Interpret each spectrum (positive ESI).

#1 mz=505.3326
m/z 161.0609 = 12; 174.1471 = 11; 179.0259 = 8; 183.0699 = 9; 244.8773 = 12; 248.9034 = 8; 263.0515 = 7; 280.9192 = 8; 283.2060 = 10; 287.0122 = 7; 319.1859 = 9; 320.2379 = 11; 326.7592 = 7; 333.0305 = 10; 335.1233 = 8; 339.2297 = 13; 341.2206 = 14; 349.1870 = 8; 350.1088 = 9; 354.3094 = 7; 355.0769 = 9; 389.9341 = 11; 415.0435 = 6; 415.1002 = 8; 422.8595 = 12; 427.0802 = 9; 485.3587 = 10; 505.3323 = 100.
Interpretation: Unknown. Eluted at 299 s.

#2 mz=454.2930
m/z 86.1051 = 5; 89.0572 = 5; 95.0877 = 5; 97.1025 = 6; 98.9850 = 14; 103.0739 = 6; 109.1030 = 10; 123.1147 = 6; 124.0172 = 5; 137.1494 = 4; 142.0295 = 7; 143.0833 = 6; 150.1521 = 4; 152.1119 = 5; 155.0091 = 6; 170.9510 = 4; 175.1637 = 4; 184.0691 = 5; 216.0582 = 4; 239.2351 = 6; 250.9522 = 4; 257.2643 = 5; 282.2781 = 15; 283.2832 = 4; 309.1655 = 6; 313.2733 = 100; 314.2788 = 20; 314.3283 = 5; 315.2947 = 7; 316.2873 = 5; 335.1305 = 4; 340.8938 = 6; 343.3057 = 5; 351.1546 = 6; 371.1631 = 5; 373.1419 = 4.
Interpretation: lysophosphatidylethanolamine; LPE 16:0; C21H44NO7P; [M+H]+. Eluted at 404 s.
Peak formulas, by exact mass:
  97.1025 C7H13+
  98.9850 H4O4P+
  155.0091 C3H8O5P+
  239.2351 C16H31O+
  282.2781 C18H36NO+
  313.2733 C19H37O3+
  316.2873 C18H38NO3+

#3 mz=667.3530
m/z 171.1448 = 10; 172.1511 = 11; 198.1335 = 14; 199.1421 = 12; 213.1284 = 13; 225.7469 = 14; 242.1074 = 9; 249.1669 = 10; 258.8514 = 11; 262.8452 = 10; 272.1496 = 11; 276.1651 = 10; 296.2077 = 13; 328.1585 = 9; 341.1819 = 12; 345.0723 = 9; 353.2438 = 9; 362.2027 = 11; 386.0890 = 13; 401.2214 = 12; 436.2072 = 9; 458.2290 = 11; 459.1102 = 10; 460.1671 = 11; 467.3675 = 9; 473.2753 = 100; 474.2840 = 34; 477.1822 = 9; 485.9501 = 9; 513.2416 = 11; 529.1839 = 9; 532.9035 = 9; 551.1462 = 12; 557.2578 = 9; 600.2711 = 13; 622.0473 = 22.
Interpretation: Ion C37H44FN8O3+; neutral C37H43FN8O3, RDBE 20; structure open. Eluted at 259 s.
Peak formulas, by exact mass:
  172.1511 C10H19FN+
  242.1074 C14H13FN3+
  362.2027 C23H25FN3+

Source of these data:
Source given for the study: Homo sapiens
Instrument: maXis
Preparation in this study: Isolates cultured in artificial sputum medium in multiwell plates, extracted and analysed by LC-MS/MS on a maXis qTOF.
Sample: material: culture; medium: artificial sputum medium
Project: CF Strains ASM Media
